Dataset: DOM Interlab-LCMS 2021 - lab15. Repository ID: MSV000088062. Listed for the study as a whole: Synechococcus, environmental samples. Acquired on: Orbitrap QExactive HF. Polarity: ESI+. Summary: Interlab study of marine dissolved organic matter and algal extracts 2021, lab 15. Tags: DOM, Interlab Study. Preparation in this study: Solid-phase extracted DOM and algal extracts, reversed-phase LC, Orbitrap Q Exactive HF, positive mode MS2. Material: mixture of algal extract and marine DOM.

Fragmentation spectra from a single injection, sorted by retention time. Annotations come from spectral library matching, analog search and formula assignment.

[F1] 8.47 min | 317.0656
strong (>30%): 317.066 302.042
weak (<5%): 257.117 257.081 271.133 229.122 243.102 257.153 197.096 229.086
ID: Composition C16H13O7+; not identified further.
Peak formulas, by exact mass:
  302.042 C15H10O7+•
  317.066 C16H13O7+ precursor

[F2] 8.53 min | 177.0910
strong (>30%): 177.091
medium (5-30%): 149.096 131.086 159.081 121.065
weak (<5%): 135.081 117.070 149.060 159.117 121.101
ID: Composition C11H13O2+; not identified further.
Peak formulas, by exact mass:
  117.070 C9H9+ loss of C2H4O2
  121.065 C8H9O+ loss of C3H4O
  121.101 C9H13+ loss of C2O2
  131.086 C10H11+ loss of CH2O2
  135.081 C9H11O+ loss of C2H2O
  149.060 C9H9O2+ loss of C2H4
  149.096 C10H13O+ loss of CO
  159.081 C11H11O+ loss of H2O
  177.091 C11H13O2+ precursor

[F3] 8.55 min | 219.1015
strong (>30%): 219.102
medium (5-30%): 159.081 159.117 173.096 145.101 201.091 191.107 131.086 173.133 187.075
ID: Composition C13H15O3+; not identified further.
Peak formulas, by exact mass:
  131.086 C10H11+ loss of C3H4O3
  145.101 C11H13+ loss of C2H2O3
  159.081 C11H11O+ loss of C2H4O2
  173.096 C12H13O+ loss of CH2O2
  187.075 C12H11O2+ loss of CH4O
  191.107 C12H15O2+ loss of CO
  201.091 C13H13O2+ loss of H2O
  219.102 C13H15O3+ precursor

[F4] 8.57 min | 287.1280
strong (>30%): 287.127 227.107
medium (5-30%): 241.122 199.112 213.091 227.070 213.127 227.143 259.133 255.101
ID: Composition C17H19O4+; not identified further.
Peak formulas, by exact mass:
  199.112 C14H15O+ loss of C3H4O3
  213.091 C14H13O2+ loss of C3H6O2
  213.127 C15H17O+ loss of C2H2O3
  227.070 C14H11O3+ loss of C3H8O
  227.107 C15H15O2+ loss of C2H4O2
  241.122 C16H17O2+ loss of CH2O2
  255.101 C16H15O3+ loss of CH4O
  259.133 C16H19O3+ loss of CO
  287.127 C17H19O4+ precursor

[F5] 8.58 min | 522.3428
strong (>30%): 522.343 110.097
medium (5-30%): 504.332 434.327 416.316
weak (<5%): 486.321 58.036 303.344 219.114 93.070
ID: Composition C29H48NO7+; not identified further.
Peak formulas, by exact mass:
  93.070 C7H9+
  110.097 C7H12N+
  416.316 C26H42NO3+
  434.327 C26H44NO4+ loss of C3H4O3
  504.332 C29H46NO6+ loss of H2O
  522.343 C29H48NO7+ precursor

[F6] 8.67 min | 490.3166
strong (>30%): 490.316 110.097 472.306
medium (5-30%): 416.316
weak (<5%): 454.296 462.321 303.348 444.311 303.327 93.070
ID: Composition C28H44NO6+; not identified further.
Ranked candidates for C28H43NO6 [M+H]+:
  Borrelidin, CC1CC(C)CC(C)C(O)C(C#N)=CC=CCC(C2CCCC2C(=O)O)OC(=O)CC(O)C(C)C1, p=14%
  other, p=86%
Peak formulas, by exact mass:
  110.097 C7H12N+
  454.296 C28H40NO4+ loss of 2 H2O
  472.306 C28H42NO5+ loss of H2O
  490.316 C28H44NO6+ precursor

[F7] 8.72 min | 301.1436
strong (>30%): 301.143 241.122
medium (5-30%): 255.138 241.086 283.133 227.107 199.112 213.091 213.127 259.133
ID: Composition C18H21O4+; not identified further. Possibly formed in the source.
Peak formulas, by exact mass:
  199.112 C14H15O+
  213.091 C14H13O2+ loss of C4H8O2
  213.127 C15H17O+ loss of C3H4O3
  227.107 C15H15O2+ loss of C3H6O2
  241.086 C15H13O3+ loss of C3H8O
  241.122 C16H17O2+ loss of C2H4O2
  255.138 C17H19O2+ loss of CH2O2
  259.133 C16H19O3+ loss of C2H2O
  283.133 C18H19O3+ loss of H2O
  301.143 C18H21O4+ precursor

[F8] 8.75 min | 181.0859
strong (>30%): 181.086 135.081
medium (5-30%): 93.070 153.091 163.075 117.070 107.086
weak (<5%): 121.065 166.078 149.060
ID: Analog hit: 3,4-dihydroxyphenylglycol | OCC(O)c1ccc(O)c(O)c1 | [M+H-H2O]+ | delta +28.0313 | +C2H4. Ion formula C10H13O3+. The link is tentative.
Peak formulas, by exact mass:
  93.070 C7H9+ loss of C3H4O3
  107.086 C8H11+ loss of C2H2O3
  121.065 C8H9O+ loss of C2H4O2
  135.081 C9H11O+ loss of CH2O2
  153.091 C9H13O2+ loss of CO
  163.075 C10H11O2+ loss of H2O
  181.086 C10H13O3+ precursor

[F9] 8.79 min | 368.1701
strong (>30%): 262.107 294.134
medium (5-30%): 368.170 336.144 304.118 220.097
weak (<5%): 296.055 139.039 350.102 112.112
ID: Composition C18H26NO7+; not identified further.
Peak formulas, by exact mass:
  220.097 C12H14NO3+
  262.107 C14H16NO4+
  294.134 C15H20NO5+ loss of C3H6O2
  304.118 C16H18NO5+ loss of C2H8O2
  336.144 C17H22NO6+ loss of CH4O
  368.170 C18H26NO7+ precursor

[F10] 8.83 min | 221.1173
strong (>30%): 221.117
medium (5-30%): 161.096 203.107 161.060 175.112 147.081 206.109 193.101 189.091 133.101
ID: Composition C13H17O3+; not identified further.
Peak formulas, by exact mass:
  133.101 C10H13+ loss of C3H4O3
  147.081 C10H11O+ loss of C3H6O2
  161.060 C10H9O2+ loss of C3H8O
  161.096 C11H13O+ loss of C2H4O2
  175.112 C12H15O+ loss of CH2O2
  189.091 C12H13O2+ loss of CH4O
  203.107 C13H15O2+ loss of H2O
  221.117 C13H17O3+ precursor

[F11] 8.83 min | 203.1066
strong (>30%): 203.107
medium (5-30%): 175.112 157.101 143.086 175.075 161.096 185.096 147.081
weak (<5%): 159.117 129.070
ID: Composition C13H15O2+; not identified further. May be an in-source fragment of F10.
Peak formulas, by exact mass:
  129.070 C10H9+ loss of C3H6O2
  143.086 C11H11+ loss of C2H4O2
  147.081 C10H11O+ loss of C3H4O
  157.101 C12H13+ loss of CH2O2
  159.117 C12H15+ loss of CO2
  161.096 C11H13O+ loss of C2H2O
  175.075 C11H11O2+ loss of C2H4
  175.112 C12H15O+ loss of CO
  185.096 C13H13O+ loss of H2O
  203.107 C13H15O2+ precursor

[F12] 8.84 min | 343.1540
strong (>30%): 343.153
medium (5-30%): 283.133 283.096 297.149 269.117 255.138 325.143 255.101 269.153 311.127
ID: Composition C20H23O5+; not identified further.
Peak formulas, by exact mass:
  255.101 C16H15O3+ loss of C4H8O2
  255.138 C17H19O2+ loss of C3H4O3
  269.117 C17H17O3+ loss of C3H6O2
  269.153 C18H21O2+ loss of C2H2O3
  283.096 C17H15O4+ loss of C3H8O
  283.133 C18H19O3+ loss of C2H4O2
  297.149 C19H21O3+ loss of CH2O2
  343.153 C20H23O5+ precursor

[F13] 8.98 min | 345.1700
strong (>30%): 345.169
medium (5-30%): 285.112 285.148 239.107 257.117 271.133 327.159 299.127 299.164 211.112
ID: Composition C20H25O5+; not identified further.
Peak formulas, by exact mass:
  211.112 C15H15O+
  239.107 C16H15O2+
  257.117 C16H17O3+ loss of C4H8O2
  271.133 C17H19O3+ loss of C3H6O2
  285.112 C17H17O4+ loss of C3H8O
  345.169 C20H25O5+ precursor

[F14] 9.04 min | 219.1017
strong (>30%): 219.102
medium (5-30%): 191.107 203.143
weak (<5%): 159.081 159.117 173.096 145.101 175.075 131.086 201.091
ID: Composition C13H15O3+; not identified further.
Peak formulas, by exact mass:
  131.086 C10H11+ loss of C3H4O3
  145.101 C11H13+ loss of C2H2O3
  159.081 C11H11O+ loss of C2H4O2
  173.096 C12H13O+ loss of CH2O2
  175.075 C11H11O2+ loss of C2H4O
  191.107 C12H15O2+ loss of CO
  201.091 C13H13O2+ loss of H2O
  219.102 C13H15O3+ precursor

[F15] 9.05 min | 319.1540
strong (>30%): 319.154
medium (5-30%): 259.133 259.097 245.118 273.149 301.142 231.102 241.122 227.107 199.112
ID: Composition C18H23O5+; not identified further.
Peak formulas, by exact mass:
  199.112 C14H15O+
  227.107 C15H15O2+ loss of C3H8O3
  231.102 C14H15O3+ loss of C4H8O2
  241.122 C16H17O2+ loss of C2H6O3
  245.118 C15H17O3+ loss of C3H6O2
  259.097 C15H15O4+ loss of C3H8O
  259.133 C16H19O3+ loss of C2H4O2
  273.149 C17H21O3+ loss of CH2O2
  319.154 C18H23O5+ precursor

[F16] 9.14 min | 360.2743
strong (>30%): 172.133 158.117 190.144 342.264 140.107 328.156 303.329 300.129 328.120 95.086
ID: Ion C19H38NO5+, likely [M+H]+ of C19H37NO5; structure open.
Peak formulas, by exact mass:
  95.086 C7H11+
  140.107 C8H14NO+
  158.117 C8H16NO2+
  172.133 C9H18NO2+
  190.144 C9H20NO3+
  342.264 C19H36NO4+ loss of H2O

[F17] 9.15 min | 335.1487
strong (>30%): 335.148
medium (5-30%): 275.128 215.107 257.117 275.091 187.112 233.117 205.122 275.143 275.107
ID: Composition C18H23O6+; not identified further.
Peak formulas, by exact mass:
  187.112 C13H15O+
  205.122 C13H17O2+
  215.107 C14H15O2+
  233.117 C14H17O3+
  257.117 C16H17O3+ loss of C2H6O3
  275.091 C15H15O5+ loss of C3H8O
  275.128 C16H19O4+ loss of C2H4O2
  335.148 C18H23O6+ precursor

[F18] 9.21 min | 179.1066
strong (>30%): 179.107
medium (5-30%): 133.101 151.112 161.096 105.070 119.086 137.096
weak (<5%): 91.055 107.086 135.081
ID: Composition C11H15O2+; not identified further.
Peak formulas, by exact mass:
  91.055 C7H7+ loss of C4H8O2
  105.070 C8H9+ loss of C3H6O2
  107.086 C8H11+ loss of C3H4O2
  119.086 C9H11+ loss of C2H4O2
  133.101 C10H13+ loss of CH2O2
  135.081 C9H11O+ loss of C2H4O
  137.096 C9H13O+ loss of C2H2O
  151.112 C10H15O+ loss of CO
  161.096 C11H13O+ loss of H2O
  179.107 C11H15O2+ precursor

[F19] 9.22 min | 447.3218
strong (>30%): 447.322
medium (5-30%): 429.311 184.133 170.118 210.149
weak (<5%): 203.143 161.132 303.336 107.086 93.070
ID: Composition C26H43N2O4+; not identified further.
Peak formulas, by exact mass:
  93.070 C7H9+
  107.086 C8H11+
  161.132 C12H17+
  170.118 C9H16NO2+
  184.133 C10H18NO2+
  203.143 C14H19O+
  210.149 C12H20NO2+
  429.311 C26H41N2O3+ loss of H2O
  447.322 C26H43N2O4+ precursor

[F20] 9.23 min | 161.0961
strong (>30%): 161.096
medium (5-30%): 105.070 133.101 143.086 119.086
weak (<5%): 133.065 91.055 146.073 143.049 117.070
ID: Composition C11H13O+; not identified further.
Peak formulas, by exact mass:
  91.055 C7H7+ loss of C4H6O
  105.070 C8H9+ loss of C3H4O
  117.070 C9H9+ loss of C2H4O
  119.086 C9H11+ loss of C2H2O
  133.065 C9H9O+ loss of C2H4
  133.101 C10H13+ loss of CO
  143.086 C11H11+ loss of H2O
  146.073 C10H10O+•
  161.096 C11H13O+ precursor

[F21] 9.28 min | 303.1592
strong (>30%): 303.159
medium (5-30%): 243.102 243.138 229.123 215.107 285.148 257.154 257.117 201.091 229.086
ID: Composition C18H23O4+; not identified further.
Peak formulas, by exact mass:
  201.091 C13H13O2+
  215.107 C14H15O2+ loss of C4H8O2
  229.086 C14H13O3+ loss of C4H10O
  229.123 C15H17O2+ loss of C3H6O2
  243.102 C15H15O3+ loss of C3H8O
  243.138 C16H19O2+ loss of C2H4O2
  257.117 C16H17O3+ loss of C2H6O
  257.154 C17H21O2+ loss of CH2O2
  285.148 C18H21O3+ loss of H2O
  303.159 C18H23O4+ precursor

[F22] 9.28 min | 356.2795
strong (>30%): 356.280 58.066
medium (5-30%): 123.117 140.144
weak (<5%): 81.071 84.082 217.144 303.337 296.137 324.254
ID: Ion C20H38NO4+, likely [M+H]+ of C20H37NO4; structure open.
Ranked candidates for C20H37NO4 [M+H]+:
  COC(=O)CCCCCCCCC(=O)OC1CC(C)(C)NC(C)(C)C1 (in silico), p=11%
  CCC(C)(CC(C)(C)C(=O)OC)C(=O)OC1CC(C)(C)NC(C)(C)C1, p=3%
  other, p=86%
Peak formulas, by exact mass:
  58.066 C3H8N+
  81.071 C6H9+
  84.082 C5H10N+
  123.117 C9H15+
  140.144 C9H18N+
  217.144 C11H21O4+
  324.254 C19H34NO3+ loss of CH4O
  356.280 C20H38NO4+ precursor

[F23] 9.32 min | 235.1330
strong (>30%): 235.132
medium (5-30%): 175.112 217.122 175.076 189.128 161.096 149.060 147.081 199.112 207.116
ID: Composition C14H19O3+; not identified further.
Peak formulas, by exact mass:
  147.081 C10H11O+ loss of C4H8O2
  149.060 C9H9O2+ loss of C5H10O
  161.096 C11H13O+ loss of C3H6O2
  175.076 C11H11O2+ loss of C3H8O
  175.112 C12H15O+ loss of C2H4O2
  189.128 C13H17O+ loss of CH2O2
  199.112 C14H15O+ loss of 2 H2O
  217.122 C14H17O2+ loss of H2O
  235.132 C14H19O3+ precursor

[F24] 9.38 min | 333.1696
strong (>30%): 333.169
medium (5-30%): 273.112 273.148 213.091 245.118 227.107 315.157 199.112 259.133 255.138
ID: Composition C19H25O5+; not identified further.
Peak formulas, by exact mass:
  199.112 C14H15O+
  213.091 C14H13O2+
  227.107 C15H15O2+
  245.118 C15H17O3+ loss of C4H8O2
  255.138 C17H19O2+ loss of C2H6O3
  259.133 C16H19O3+ loss of C3H6O2
  273.112 C16H17O4+ loss of C3H8O
  273.148 C17H21O3+ loss of C2H4O2
  333.169 C19H25O5+ precursor

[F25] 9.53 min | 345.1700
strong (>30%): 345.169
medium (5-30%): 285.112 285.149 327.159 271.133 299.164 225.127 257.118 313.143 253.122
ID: Composition C20H25O5+; not identified further.
Peak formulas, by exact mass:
  225.127 C16H17O+
  253.122 C17H17O2+ loss of C3H8O3
  257.118 C16H17O3+ loss of C4H8O2
  271.133 C17H19O3+ loss of C3H6O2
  285.112 C17H17O4+ loss of C3H8O
  285.149 C18H21O3+ loss of C2H4O2
  299.164 C19H23O3+ loss of CH2O2
  345.169 C20H25O5+ precursor

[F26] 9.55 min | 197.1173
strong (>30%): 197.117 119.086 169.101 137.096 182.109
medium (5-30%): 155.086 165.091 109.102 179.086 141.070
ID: Composition C11H17O3+; not identified further.
Peak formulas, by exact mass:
  109.102 C8H13+ loss of C3H4O3
  119.086 C9H11+ loss of C2H6O3
  137.096 C9H13O+ loss of C2H4O2
  165.091 C10H13O2+ loss of CH4O
  197.117 C11H17O3+ precursor

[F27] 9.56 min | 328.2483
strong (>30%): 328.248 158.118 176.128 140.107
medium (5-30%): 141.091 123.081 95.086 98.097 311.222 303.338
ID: Level 3: C18H33NO4 | [M+H]+ | CC(C)CC1NC(=O)CCCCCCCC(C)OC(=O)CC1O or isomer.
Peak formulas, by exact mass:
  123.081 C8H11O+
  140.107 C8H14NO+
  158.118 C8H16NO2+
  176.128 C8H18NO3+
  328.248 C18H34NO4+ precursor

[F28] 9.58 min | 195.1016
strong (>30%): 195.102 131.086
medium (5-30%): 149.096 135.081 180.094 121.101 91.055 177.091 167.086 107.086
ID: Composition C11H15O3+; not identified further.
Peak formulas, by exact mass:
  91.055 C7H7+
  107.086 C8H11+ loss of C3H4O3
  121.101 C9H13+ loss of C2H2O3
  131.086 C10H11+ loss of CH2O2 + H2O
  135.081 C9H11O+ loss of C2H4O2
  149.096 C10H13O+ loss of CH2O2
  177.091 C11H13O2+ loss of H2O
  195.102 C11H15O3+ precursor

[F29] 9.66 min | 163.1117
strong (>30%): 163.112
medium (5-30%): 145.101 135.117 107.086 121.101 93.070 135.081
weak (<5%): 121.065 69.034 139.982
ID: Composition C11H15O+; not identified further.
Peak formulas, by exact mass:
  69.034 C4H5O+ loss of C7H10
  93.070 C7H9+ loss of C4H6O
  107.086 C8H11+ loss of C3H4O
  121.065 C8H9O+ loss of C3H6
  121.101 C9H13+ loss of C2H2O
  135.081 C9H11O+ loss of C2H4
  135.117 C10H15+ loss of CO
  145.101 C11H13+ loss of H2O
  163.112 C11H15O+ precursor

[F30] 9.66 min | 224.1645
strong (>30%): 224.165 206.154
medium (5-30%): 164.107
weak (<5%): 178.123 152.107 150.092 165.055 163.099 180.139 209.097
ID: Ion C13H22NO2+, likely [M+H]+ of C13H21NO2; structure open.
Peak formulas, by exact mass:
  152.107 C9H14NO+ loss of C4H8O
  164.107 C10H14NO+ loss of C3H8O
  178.123 C11H16NO+ loss of C2H6O
  206.154 C13H20NO+ loss of H2O
  224.165 C13H22NO2+ precursor

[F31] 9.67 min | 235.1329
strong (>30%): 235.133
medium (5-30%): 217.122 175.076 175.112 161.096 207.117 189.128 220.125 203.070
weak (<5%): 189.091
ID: Composition C14H19O3+; not identified further.
Peak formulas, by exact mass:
  161.096 C11H13O+ loss of C3H6O2
  175.076 C11H11O2+ loss of C3H8O
  175.112 C12H15O+ loss of C2H4O2
  189.091 C12H13O2+ loss of C2H6O
  189.128 C13H17O+ loss of CH2O2
  217.122 C14H17O2+ loss of H2O
  235.133 C14H19O3+ precursor

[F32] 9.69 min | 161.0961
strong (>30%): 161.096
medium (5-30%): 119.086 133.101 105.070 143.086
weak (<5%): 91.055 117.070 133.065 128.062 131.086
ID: Composition C11H13O+; not identified further.
Peak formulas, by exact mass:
  91.055 C7H7+ loss of C4H6O
  105.070 C8H9+ loss of C3H4O
  117.070 C9H9+ loss of C2H4O
  119.086 C9H11+ loss of C2H2O
  128.062 C10H8+•
  131.086 C10H11+ loss of CH2O
  133.065 C9H9O+ loss of C2H4
  133.101 C10H13+ loss of CO
  143.086 C11H11+ loss of H2O
  161.096 C11H13O+ precursor

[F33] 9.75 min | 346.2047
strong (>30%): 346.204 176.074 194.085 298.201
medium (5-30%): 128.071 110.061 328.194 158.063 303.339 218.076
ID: Ion C17H32NO4S+; neutral C17H31NO4S, RDBE 3; structure open.
Peak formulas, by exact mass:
  110.061 C6H8NO+
  128.071 C6H10NO2+
  158.063 C7H12NOS+
  176.074 C7H14NO2S+
  194.085 C7H16NO3S+
  298.201 C16H28NO4+ loss of CH4S
  328.194 C17H30NO3S+ loss of H2O
  346.204 C17H32NO4S+ precursor

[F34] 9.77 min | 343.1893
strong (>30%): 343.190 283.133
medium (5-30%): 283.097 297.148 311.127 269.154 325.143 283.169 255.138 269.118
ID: Composition C21H27O4+; not identified further. Possibly formed in the source.
Peak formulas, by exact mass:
  255.138 C17H19O2+ loss of C4H8O2
  269.118 C17H17O3+ loss of C4H10O
  269.154 C18H21O2+ loss of C3H6O2
  283.133 C18H19O3+ loss of C3H8O
  283.169 C19H23O2+ loss of C2H4O2
  297.148 C19H21O3+ loss of C2H6O
  343.190 C21H27O4+ precursor

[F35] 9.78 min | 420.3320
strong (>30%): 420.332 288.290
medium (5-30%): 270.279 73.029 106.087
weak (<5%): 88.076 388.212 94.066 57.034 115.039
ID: Tentative composition C22H46NO6+.
Peak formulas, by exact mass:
  73.029 C3H5O2+
  106.087 C4H12NO2+
  270.279 C17H36NO+
  288.290 C17H38NO2+
  420.332 C22H46NO6+ precursor

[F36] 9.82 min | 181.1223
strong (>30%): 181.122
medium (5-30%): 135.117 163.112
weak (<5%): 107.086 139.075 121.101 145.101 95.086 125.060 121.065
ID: Putatively Dihydroactinidiolide (C11H16O2, [M+H]+): CC1(C)CCCC2(C)OC(=O)C=C12.
Peak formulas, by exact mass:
  95.086 C7H11+ loss of C4H6O2
  107.086 C8H11+ loss of C3H6O2
  121.065 C8H9O+ loss of C3H8O
  121.101 C9H13+ loss of C2H4O2
  125.060 C7H9O2+ loss of C4H8
  135.117 C10H15+ loss of CH2O2
  139.075 C8H11O2+ loss of C3H6
  145.101 C11H13+ loss of 2 H2O
  163.112 C11H15O+ loss of H2O
  181.122 C11H17O2+ precursor

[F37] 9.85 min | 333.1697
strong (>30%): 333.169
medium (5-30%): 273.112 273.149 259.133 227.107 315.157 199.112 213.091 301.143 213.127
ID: Composition C19H25O5+; not identified further.
Peak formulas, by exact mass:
  199.112 C14H15O+
  213.091 C14H13O2+
  213.127 C15H17O+
  227.107 C15H15O2+
  259.133 C16H19O3+ loss of C3H6O2
  273.112 C16H17O4+ loss of C3H8O
  273.149 C17H21O3+ loss of C2H4O2
  333.169 C19H25O5+ precursor

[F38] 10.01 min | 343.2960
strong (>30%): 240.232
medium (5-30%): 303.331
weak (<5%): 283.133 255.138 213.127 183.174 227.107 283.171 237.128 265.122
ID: Composition C19H39N2O3+; not identified further. Likely class: Carboxylic acids and derivatives.
Peak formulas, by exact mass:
  240.232 C15H30NO+
